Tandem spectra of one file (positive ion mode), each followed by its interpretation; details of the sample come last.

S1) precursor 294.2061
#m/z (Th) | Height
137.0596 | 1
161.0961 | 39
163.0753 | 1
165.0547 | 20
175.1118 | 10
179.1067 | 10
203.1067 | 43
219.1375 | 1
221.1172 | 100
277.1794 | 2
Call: The ion is C17H28NO3+. Class: Benzene and substituted derivatives. (p = 1.00). Retention 10.4 min.
Peaks: 161.0961: C11H13O+; 165.0547: C9H9O3+; 175.1118: C12H15O+; 179.1067: C11H15O2+; 221.1172: C13H17O3+

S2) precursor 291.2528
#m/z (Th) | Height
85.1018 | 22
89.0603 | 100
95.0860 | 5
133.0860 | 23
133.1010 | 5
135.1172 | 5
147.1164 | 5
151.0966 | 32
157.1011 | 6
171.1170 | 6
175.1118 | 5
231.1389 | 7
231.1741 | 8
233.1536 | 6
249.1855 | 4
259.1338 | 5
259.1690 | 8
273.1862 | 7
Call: C16H35O4+; most likely C16H34O4 as [M+H]+. No structure assigned. Class: Organooxygen compounds. (p = 0.90). Retention 10.4 min.
Peaks: 85.1018: C6H13+; 95.0860: C7H11+; 133.1010: C10H13+; 135.1172: C10H15+; 147.1164: C11H15+; 151.0966: C6H15O4+
Chance of each structure for C16H34O4 [M+H]+: 2-[2-(2-decoxyethoxy)ethoxy]ethanol, CCCCCCCCCCOCCOCCOCCO: 30%; 2-[2-[2-(8-methylnonoxy)ethoxy]ethoxy]ethanol, CC(C)CCCCCCCOCCOCCOCCO: 16%; 2-[2-[2-(7-methylnonoxy)ethoxy]ethoxy]ethanol, CCC(C)CCCCCCOCCOCCOCCO: 6%; 2-[2-[2-(3-methylnonoxy)ethoxy]ethoxy]ethanol, CCCCCCC(C)CCOCCOCCOCCO: 6%; other: 42%

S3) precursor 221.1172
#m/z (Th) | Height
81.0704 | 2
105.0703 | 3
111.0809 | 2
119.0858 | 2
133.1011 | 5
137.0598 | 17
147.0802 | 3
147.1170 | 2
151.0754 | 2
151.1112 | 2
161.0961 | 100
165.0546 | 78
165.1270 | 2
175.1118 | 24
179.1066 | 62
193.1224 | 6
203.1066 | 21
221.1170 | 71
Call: The ion is C13H17O3+. (p = 1.00). Retention 10.4 min.
Peaks: 133.1011: C10H13+; 137.0598: C8H9O2+; 161.0961: C11H13O+; 165.0546: C9H9O3+; 175.1118: C12H15O+; 179.1066: C11H15O2+; 193.1224: C12H17O2+; 203.1066: C13H15O2+; 221.1170: precursor

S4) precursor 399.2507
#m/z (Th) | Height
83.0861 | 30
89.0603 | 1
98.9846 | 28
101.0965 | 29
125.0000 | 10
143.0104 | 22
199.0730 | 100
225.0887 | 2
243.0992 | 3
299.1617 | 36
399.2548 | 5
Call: Putatively Tri(butoxyethyl)phosphate (C18H39O7P, [M+H]+): CCCCOCCOP(=O)(OCCOCCCC)OCCOCCCC. Class: Organic phosphoric acids and derivatives. Retention 10.4 min.
Peaks: 83.0861: C6H11+; 98.9846: H4O4P+; 101.0965: C6H13O+ from *CCOCCCC; 125.0000: C2H6O4P+; 143.0104: C2H8O5P+; 199.0730: C6H16O5P+; 225.0887: C8H18O5P+; 243.0992: C8H20O6P+; 299.1617: C12H28O6P+ from *OP(=O)(OCCOCCCC)OCCOCCCC; 399.2548: precursor

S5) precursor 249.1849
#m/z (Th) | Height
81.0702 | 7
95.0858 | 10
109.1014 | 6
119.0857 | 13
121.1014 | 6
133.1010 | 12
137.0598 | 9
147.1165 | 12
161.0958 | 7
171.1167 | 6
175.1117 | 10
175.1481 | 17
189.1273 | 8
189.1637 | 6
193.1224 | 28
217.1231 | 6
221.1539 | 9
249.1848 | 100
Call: The ion is C16H25O2+. (p = 1.00). Retention 10.4 min.
Peaks: 81.0702: C6H9+; 95.0858: C7H11+; 109.1014: C8H13+; 119.0857: C9H11+; 121.1014: C9H13+; 133.1010: C10H13+; 137.0598: C8H9O2+; 147.1165: C11H15+; 161.0958: C11H13O+; 171.1167: C13H15+; 175.1117: C12H15O+; 175.1481: C13H19+; 189.1273: C13H17O+; 189.1637: C14H21+; 193.1224: C12H17O2+; 221.1539: C14H21O2+; 249.1848: precursor

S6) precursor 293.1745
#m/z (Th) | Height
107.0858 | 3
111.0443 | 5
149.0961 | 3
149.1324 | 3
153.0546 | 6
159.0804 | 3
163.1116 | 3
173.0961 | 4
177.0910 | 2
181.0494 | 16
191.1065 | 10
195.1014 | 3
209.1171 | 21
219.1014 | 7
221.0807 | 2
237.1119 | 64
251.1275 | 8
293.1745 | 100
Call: C17H25O4+; most likely C17H24O4 as [M+H]+. No structure assigned. (p = 0.81). Retention 10.4 min.
Peaks: 107.0858: C8H11+; 111.0443: C6H7O2+; 149.0961: C10H13O+; 149.1324: C11H17+; 153.0546: C8H9O3+; 159.0804: C11H11O+; 163.1116: C11H15O+; 173.0961: C12H13O+; 181.0494: C9H9O4+; 191.1065: C12H15O2+; 195.1014: C11H15O3+; 209.1171: C12H17O3+; 219.1014: C13H15O3+; 237.1119: C13H17O4+; 293.1745: precursor

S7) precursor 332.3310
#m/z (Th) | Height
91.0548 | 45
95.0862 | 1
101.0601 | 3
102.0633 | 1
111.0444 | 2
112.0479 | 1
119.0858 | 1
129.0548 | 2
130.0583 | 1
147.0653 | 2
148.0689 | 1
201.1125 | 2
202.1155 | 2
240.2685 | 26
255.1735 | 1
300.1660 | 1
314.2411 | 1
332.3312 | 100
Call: Benzyl-dimethyl-tetradecylammonium, CCCCCCCCCCCCCC[N+](C)(C)Cc1ccccc1 or a close isomer (C23H42N, [M]+). Class: Benzene and substituted derivatives. (p = 0.96). Retention 10.4 min.
Peaks: 91.0548: C7H7+; 240.2685: C16H34N+; 332.3312: precursor
Chance of each structure for C23H42N [M]+: Benzyl-dimethyl-tetradecylammonium, CCCCCCCCCCCCCC[N+](C)(C)Cc1ccccc1: 96%; other: 4%

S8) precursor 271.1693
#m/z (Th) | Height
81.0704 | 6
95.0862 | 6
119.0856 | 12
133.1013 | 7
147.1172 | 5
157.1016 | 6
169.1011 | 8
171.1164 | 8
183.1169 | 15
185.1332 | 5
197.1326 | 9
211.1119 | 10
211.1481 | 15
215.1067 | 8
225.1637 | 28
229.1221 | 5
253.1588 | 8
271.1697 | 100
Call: The ion is C18H23O2+. (p = 1.00). Retention 10.5 min.
Peaks: 81.0704: C6H9+; 95.0862: C7H11+; 119.0856: C9H11+; 133.1013: C10H13+; 147.1172: C11H15+; 157.1016: C12H13+; 169.1011: C13H13+; 171.1164: C13H15+; 183.1169: C14H15+; 185.1332: C14H17+; 197.1326: C15H17+; 211.1119: C15H15O+; 211.1481: C16H19+; 215.1067: C14H15O2+; 225.1637: C17H21+; 229.1221: C15H17O2+; 253.1588: C18H21O+; 271.1697: precursor

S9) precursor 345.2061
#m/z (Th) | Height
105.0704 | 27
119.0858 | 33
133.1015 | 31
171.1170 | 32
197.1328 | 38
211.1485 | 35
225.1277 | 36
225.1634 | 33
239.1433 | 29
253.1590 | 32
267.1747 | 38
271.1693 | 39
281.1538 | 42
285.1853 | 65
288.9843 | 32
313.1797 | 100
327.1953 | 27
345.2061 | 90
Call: The ion is C21H29O4+. (p = 1.00). Retention 10.5 min.
Peaks: 105.0704: C8H9+; 119.0858: C9H11+; 133.1015: C10H13+; 171.1170: C13H15+; 197.1328: C15H17+; 211.1485: C16H19+; 225.1277: C16H17O+; 239.1433: C17H19O+; 253.1590: C18H21O+; 267.1747: C19H23O+; 271.1693: C18H23O2+; 281.1538: C19H21O2+; 285.1853: C19H25O2+; 313.1797: C20H25O3+; 327.1953: C21H27O3+; 345.2061: precursor

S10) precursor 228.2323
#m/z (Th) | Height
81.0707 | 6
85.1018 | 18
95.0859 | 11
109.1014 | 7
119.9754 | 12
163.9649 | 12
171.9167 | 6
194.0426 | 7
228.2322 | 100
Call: The ion is C14H30NO+. (p = 0.97). Retention 10.5 min.
Peaks: 81.0707: C6H9+; 85.1018: C6H13+; 95.0859: C7H11+; 109.1014: C8H13+; 228.2322: precursor

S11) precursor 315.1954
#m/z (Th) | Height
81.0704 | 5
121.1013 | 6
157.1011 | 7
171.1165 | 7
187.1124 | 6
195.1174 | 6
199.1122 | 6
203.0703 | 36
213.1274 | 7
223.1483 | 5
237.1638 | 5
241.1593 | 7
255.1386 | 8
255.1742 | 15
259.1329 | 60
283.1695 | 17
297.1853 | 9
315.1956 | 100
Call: The ion is C20H27O3+. (p = 1.00). Retention 10.5 min.
Peaks: 81.0704: C6H9+; 121.1013: C9H13+; 157.1011: C12H13+; 171.1165: C13H15+; 187.1124: C13H15O+; 195.1174: C15H15+; 199.1122: C14H15O+; 203.0703: C12H11O3+; 213.1274: C15H17O+; 223.1483: C17H19+; 237.1638: C18H21+; 241.1593: C17H21O+; 255.1386: C17H19O2+; 255.1742: C18H23O+; 259.1329: C16H19O3+; 283.1695: C19H23O2+; 297.1853: C20H25O2+; 315.1956: precursor

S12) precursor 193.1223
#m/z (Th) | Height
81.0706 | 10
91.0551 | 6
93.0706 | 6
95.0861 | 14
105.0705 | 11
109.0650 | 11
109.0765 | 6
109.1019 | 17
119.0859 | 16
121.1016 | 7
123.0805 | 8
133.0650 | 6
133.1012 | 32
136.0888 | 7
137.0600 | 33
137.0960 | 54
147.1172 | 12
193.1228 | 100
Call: The ion is C12H17O2+. (p = 1.00). Retention 10.6 min.
Peaks: 81.0706: C6H9+; 91.0551: C7H7+; 93.0706: C7H9+; 95.0861: C7H11+; 105.0705: C8H9+; 109.0650: C7H9O+; 109.1019: C8H13+; 119.0859: C9H11+; 121.1016: C9H13+; 123.0805: C8H11O+; 133.0650: C9H9O+; 133.1012: C10H13+; 136.0888: C9H12O+•; 137.0600: C8H9O2+; 137.0960: C9H13O+; 147.1172: C11H15+; 193.1228: precursor

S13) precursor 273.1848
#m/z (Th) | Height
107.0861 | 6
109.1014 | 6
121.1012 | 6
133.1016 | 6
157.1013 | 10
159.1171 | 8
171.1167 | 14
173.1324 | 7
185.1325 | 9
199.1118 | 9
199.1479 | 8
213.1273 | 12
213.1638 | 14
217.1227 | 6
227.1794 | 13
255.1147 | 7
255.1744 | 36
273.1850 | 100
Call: The ion is C18H25O2+. (p = 1.00). Retention 10.6 min.
Peaks: 107.0861: C8H11+; 109.1014: C8H13+; 121.1012: C9H13+; 133.1016: C10H13+; 157.1013: C12H13+; 159.1171: C12H15+; 171.1167: C13H15+; 173.1324: C13H17+; 185.1325: C14H17+; 199.1118: C14H15O+; 199.1479: C15H19+; 213.1273: C15H17O+; 213.1638: C16H21+; 217.1227: C14H17O2+; 227.1794: C17H23+; 255.1744: C18H23O+; 273.1850: precursor

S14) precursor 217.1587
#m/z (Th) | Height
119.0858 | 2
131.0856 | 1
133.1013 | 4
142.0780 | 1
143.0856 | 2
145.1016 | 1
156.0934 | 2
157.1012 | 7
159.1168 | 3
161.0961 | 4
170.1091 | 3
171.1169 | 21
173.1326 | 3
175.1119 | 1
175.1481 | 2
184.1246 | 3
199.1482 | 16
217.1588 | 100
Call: The ion is C15H21O+. (p = 1.00). Retention 10.6 min.
Peaks: 119.0858: C9H11+; 133.1013: C10H13+; 143.0856: C11H11+; 157.1012: C12H13+; 159.1168: C12H15+; 161.0961: C11H13O+; 170.1091: C13H14+•; 171.1169: C13H15+; 173.1326: C13H17+; 175.1119: C12H15O+; 175.1481: C13H19+; 184.1246: C14H16+•; 199.1482: C15H19+; 217.1588: precursor

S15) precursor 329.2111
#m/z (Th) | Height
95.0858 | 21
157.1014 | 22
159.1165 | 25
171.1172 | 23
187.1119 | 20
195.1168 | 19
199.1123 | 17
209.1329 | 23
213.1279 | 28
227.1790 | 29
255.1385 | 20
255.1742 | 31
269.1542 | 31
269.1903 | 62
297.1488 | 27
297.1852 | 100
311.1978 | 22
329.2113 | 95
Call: The ion is C21H29O3+. (p = 1.00). Retention 10.6 min.
Peaks: 95.0858: C7H11+; 157.1014: C12H13+; 159.1165: C12H15+; 171.1172: C13H15+; 187.1119: C13H15O+; 195.1168: C15H15+; 199.1123: C14H15O+; 209.1329: C16H17+; 213.1279: C15H17O+; 255.1385: C17H19O2+; 255.1742: C18H23O+; 269.1542: C18H21O2+; 269.1903: C19H25O+; 297.1852: C20H25O2+; 329.2113: precursor

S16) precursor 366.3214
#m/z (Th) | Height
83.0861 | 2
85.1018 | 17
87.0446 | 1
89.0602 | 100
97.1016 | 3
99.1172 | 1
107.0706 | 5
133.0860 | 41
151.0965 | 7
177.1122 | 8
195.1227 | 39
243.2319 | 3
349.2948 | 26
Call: C19H44NO5+; most likely C19H40O5 as [M+NH4]+. No structure assigned. (p = 0.99). Retention 10.6 min.
Peaks: 85.1018: C6H13+; 107.0706: C4H11O3+; 151.0965: C6H15O4+; 195.1227: C8H19O5+; 349.2948: C19H41O5+
Chance of each structure for C19H40O5 [M+NH4]+: 2-[2-[2-(2-undecoxyethoxy)ethoxy]ethoxy]ethanol, CCCCCCCCCCCOCCOCCOCCOCCO: 49%; other: 51%

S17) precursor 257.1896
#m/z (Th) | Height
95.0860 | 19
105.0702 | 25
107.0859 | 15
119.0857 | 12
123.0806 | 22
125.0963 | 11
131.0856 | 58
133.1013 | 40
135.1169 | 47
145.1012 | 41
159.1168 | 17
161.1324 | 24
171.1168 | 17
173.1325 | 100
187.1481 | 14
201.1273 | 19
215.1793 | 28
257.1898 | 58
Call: The ion is C18H25O+. (p = 1.00). Retention 10.7 min.
Peaks: 95.0860: C7H11+; 105.0702: C8H9+; 107.0859: C8H11+; 119.0857: C9H11+; 123.0806: C8H11O+; 125.0963: C8H13O+; 131.0856: C10H11+; 133.1013: C10H13+; 135.1169: C10H15+; 145.1012: C11H13+; 159.1168: C12H15+; 161.1324: C12H17+; 171.1168: C13H15+; 173.1325: C13H17+; 187.1481: C14H19+; 201.1273: C14H17O+; 215.1793: C16H23+; 257.1898: precursor

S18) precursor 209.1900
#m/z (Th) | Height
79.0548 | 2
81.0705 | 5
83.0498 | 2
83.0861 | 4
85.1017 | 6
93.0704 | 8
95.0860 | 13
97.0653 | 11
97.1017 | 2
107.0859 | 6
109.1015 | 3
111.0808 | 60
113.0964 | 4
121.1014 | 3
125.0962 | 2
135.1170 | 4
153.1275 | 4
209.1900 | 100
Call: The ion is C14H25O+. (p = 1.00). Retention 10.7 min.
Peaks: 81.0705: C6H9+; 83.0861: C6H11+; 85.1017: C6H13+; 93.0704: C7H9+; 95.0860: C7H11+; 97.0653: C6H9O+; 107.0859: C8H11+; 109.1015: C8H13+; 111.0808: C7H11O+; 113.0964: C7H13O+; 121.1014: C9H13+; 135.1170: C10H15+; 153.1275: C10H17O+; 209.1900: precursor

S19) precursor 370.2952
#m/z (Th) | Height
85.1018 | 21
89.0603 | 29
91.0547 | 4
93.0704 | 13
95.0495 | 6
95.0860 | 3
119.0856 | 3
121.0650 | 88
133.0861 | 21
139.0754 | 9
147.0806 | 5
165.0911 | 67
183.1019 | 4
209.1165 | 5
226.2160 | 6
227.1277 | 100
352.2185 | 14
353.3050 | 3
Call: C21H40NO4+; most likely C21H36O4 as [M+NH4]+. No structure assigned. Class: Phenol ethers. (p = 0.98). Retention 10.7 min.
Peaks: 85.1018: C6H13+; 93.0704: C7H9+; 95.0495: C6H7O+; 121.0650: C8H9O+; 139.0754: C8H11O2+; 147.0806: C10H11O+; 165.0911: C10H13O2+; 227.1277: C12H19O4+
Chance of each structure for C21H36O4 [M+NH4]+: CCCCCCC(C)(C)c1ccc(OCCOCCOCCO)cc1: 29%; other: 71%

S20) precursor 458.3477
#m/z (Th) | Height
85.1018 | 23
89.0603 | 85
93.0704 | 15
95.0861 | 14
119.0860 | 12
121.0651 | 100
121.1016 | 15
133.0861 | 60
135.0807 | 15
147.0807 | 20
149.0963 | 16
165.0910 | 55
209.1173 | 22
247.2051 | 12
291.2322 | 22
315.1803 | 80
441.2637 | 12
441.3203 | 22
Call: The ion is C25H48NO6+. (p = 1.00). Retention 10.7 min.
Peaks: 85.1018: C6H13+; 93.0704: C7H9+; 95.0861: C7H11+; 119.0860: C9H11+; 121.0651: C8H9O+; 121.1016: C9H13+; 135.0807: C9H11O+; 147.0807: C10H11O+; 149.0963: C10H13O+; 165.0910: C10H13O2+; 209.1173: C12H17O3+; 315.1803: C16H27O6+

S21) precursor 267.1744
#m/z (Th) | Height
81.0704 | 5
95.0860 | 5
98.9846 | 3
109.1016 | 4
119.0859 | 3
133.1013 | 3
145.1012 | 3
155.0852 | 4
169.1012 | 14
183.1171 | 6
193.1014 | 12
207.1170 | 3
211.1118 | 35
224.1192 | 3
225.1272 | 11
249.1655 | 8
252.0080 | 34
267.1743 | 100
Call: The ion is C19H23O+. (p = 1.00). Retention 10.7 min.
Peaks: 81.0704: C6H9+; 95.0860: C7H11+; 109.1016: C8H13+; 119.0859: C9H11+; 133.1013: C10H13+; 145.1012: C11H13+; 155.0852: C12H11+; 169.1012: C13H13+; 183.1171: C14H15+; 193.1014: C15H13+; 207.1170: C16H15+; 211.1118: C15H15O+; 225.1272: C16H17O+; 249.1655: C19H21+; 267.1743: precursor

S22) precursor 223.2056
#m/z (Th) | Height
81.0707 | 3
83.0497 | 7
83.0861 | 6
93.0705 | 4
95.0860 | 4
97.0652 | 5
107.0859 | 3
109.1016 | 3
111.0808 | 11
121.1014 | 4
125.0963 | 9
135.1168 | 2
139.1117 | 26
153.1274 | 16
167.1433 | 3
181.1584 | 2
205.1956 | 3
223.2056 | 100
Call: C15H27O+; most likely C15H26O as [M+H]+. No structure assigned. (p = 0.98). Retention 10.7 min.
Peaks: 81.0707: C6H9+; 83.0497: C5H7O+; 83.0861: C6H11+; 93.0705: C7H9+; 95.0860: C7H11+; 97.0652: C6H9O+; 107.0859: C8H11+; 109.1016: C8H13+; 111.0808: C7H11O+; 121.1014: C9H13+; 125.0963: C8H13O+; 135.1168: C10H15+; 139.1117: C9H15O+; 153.1274: C10H17O+; 167.1433: C11H19O+; 181.1584: C12H21O+; 205.1956: C15H25+; 223.2056: precursor

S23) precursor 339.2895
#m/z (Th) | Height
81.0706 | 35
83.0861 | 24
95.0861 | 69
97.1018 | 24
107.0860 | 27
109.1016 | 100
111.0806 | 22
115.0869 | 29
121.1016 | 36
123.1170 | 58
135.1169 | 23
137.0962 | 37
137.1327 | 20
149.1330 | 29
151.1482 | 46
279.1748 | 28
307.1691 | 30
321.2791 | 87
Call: The ion is C21H39O3+. (p = 0.99). Retention 10.7 min.
Peaks: 81.0706: C6H9+; 83.0861: C6H11+; 95.0861: C7H11+; 97.1018: C7H13+; 107.0860: C8H11+; 109.1016: C8H13+; 111.0806: C7H11O+; 121.1016: C9H13+; 123.1170: C9H15+; 135.1169: C10H15+; 137.0962: C9H13O+; 137.1327: C10H17+; 149.1330: C11H17+; 151.1482: C11H19+; 321.2791: C21H37O2+

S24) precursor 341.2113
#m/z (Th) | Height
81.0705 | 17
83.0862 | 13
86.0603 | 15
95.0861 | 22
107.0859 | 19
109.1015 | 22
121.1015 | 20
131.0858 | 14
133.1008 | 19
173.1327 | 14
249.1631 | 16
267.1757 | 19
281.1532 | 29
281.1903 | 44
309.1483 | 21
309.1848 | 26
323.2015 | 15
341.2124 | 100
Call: The ion is C22H29O3+. (p = 0.99). Retention 10.8 min.
Peaks: 81.0705: C6H9+; 83.0862: C6H11+; 95.0861: C7H11+; 107.0859: C8H11+; 109.1015: C8H13+; 121.1015: C9H13+; 131.0858: C10H11+; 133.1008: C10H13+; 173.1327: C13H17+; 267.1757: C19H23O+; 281.1903: C20H25O+; 309.1848: C21H25O2+; 323.2015: C22H27O2+; 341.2124: precursor
Chance of each structure for C22H32O5 [M+H-2H2O]+: COC(=O)C=C1CCC2C(C(=O)CC3C(C)(C(=O)OC)CCCC23C)C1C: 13%; other: 87%

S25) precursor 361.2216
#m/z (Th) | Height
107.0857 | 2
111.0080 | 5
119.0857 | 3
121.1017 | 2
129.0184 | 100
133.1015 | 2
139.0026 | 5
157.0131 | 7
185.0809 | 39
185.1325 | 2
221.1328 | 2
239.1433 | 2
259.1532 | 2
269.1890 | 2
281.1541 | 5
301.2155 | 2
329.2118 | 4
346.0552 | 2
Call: Tributyl citrate, CCCCOC(=O)CC(O)(CC(=O)OCCCC)C(=O)OCCCC or a close isomer (C18H32O7, [M+H]+). (p = 0.98). Retention 10.8 min.
Peaks: 111.0080: C5H3O3+; 129.0184: C5H5O4+; 157.0131: C6H5O5+; 185.0809: C9H13O4+
Chance of each structure for C18H32O7 [M+H]+: Tributyl citrate, CCCCOC(=O)CC(O)(CC(=O)OCCCC)C(=O)OCCCC: 29%; tris(2-methylpropyl) 2-hydroxypropane-1,2,3-tricarboxylate, CC(C)COC(=O)CC(O)(CC(=O)OCC(C)C)C(=O)OCC(C)C: 4%; other: 67%

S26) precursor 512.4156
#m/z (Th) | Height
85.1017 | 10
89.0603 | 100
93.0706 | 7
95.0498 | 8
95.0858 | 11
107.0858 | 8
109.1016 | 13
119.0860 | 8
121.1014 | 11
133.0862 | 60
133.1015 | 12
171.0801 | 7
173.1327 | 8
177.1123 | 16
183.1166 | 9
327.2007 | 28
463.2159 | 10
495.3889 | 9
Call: C26H58NO8+; most likely C26H54O8 as [M+NH4]+. No structure assigned. Class: Organooxygen compounds. (p = 0.91). Retention 10.8 min.
Peaks: 85.1017: C6H13+; 89.0603: C4H9O2+; 93.0706: C7H9+; 95.0498: C6H7O+; 95.0858: C7H11+; 107.0858: C8H11+; 109.1016: C8H13+; 119.0860: C9H11+; 121.1014: C9H13+; 133.0862: C6H13O3+; 133.1015: C10H13+; 171.0801: C12H11O+; 173.1327: C13H17+; 177.1123: C8H17O4+; 183.1166: C14H15+; 495.3889: C26H55O8+
Chance of each structure for C26H54O8 [M+NH4]+: Dodecylheptaglycol, CCCCCCCCCCCCOCCOCCOCCOCCOCCOCCOCCO: 22%; other: 78%

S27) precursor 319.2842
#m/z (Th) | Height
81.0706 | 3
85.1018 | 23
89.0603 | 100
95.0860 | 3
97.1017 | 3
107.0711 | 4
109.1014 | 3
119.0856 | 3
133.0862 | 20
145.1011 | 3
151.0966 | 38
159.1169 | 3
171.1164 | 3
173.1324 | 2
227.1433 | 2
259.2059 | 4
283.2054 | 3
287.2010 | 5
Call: Level 3: C18H38O4 | [M+H]+ | Triethylene Glycol Monododecyl Ether or isomer | C(CO)OCCOCCOCCCCCCCCCCCC Branching and double-bond position are not determined by this spectrum. Retention 10.8 min.
Peaks: 85.1018: C6H13+; 97.1017: C7H13+; 107.0711: C4H11O3+; 151.0966: C6H15O4+

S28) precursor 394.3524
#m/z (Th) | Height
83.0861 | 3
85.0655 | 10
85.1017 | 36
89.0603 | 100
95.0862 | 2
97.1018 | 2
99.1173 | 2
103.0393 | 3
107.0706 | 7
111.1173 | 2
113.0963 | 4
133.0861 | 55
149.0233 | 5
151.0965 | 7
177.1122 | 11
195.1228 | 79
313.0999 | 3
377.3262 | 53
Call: C21H48NO5+; most likely C21H44O5 as [M+NH4]+. No structure assigned. (p = 0.93). Retention 10.8 min.
Peaks: 85.0655: C5H9O+; 85.1017: C6H13+; 107.0706: C4H11O3+; 151.0965: C6H15O4+; 195.1228: C8H19O5+; 377.3262: C21H45O5+
Chance of each structure for C21H44O5 [M+NH4]+: 2-[2-[2-(2-tridecoxyethoxy)ethoxy]ethoxy]ethanol, CCCCCCCCCCCCCOCCOCCOCCOCCO: 13%; 2-[2-[2-(2-tridecan-7-yloxyethoxy)ethoxy]ethoxy]ethanol, CCCCCCC(CCCCCC)OCCOCCOCCOCCO: 6%; CCCCCCCCCCCC(C)OCCOCCOCCOCCO (in silico): 4%; other: 77%

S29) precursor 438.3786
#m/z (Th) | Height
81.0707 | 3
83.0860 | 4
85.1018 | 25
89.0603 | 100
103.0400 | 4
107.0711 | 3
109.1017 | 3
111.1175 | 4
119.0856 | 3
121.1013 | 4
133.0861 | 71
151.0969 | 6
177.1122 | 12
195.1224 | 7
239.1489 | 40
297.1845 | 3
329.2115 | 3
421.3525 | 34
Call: C23H52NO6+; most likely C23H48O6 as [M+NH4]+. No structure assigned. Class: Organooxygen compounds. (p = 0.97). Retention 10.9 min.
Peaks: 85.1018: C6H13+; 111.1175: C8H15+; 151.0969: C6H15O4+; 195.1224: C8H19O5+; 239.1489: C10H23O6+; 421.3525: C23H49O6+
Chance of each structure for C23H48O6 [M+NH4]+: 2-[2-[2-[2-(2-tridecoxyethoxy)ethoxy]ethoxy]ethoxy]ethanol, CCCCCCCCCCCCCOCCOCCOCCOCCOCCO: 30%; other: 70%

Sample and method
Source given for the study: environmental samples
Mass spectrometer: Q Exactive
Preparation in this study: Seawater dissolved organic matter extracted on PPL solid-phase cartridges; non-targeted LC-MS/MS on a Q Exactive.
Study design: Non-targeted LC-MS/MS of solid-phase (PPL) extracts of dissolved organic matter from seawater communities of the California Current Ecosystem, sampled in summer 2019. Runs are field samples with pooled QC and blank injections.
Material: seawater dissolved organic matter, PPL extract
Extract: PPL solid-phase extraction
Setting: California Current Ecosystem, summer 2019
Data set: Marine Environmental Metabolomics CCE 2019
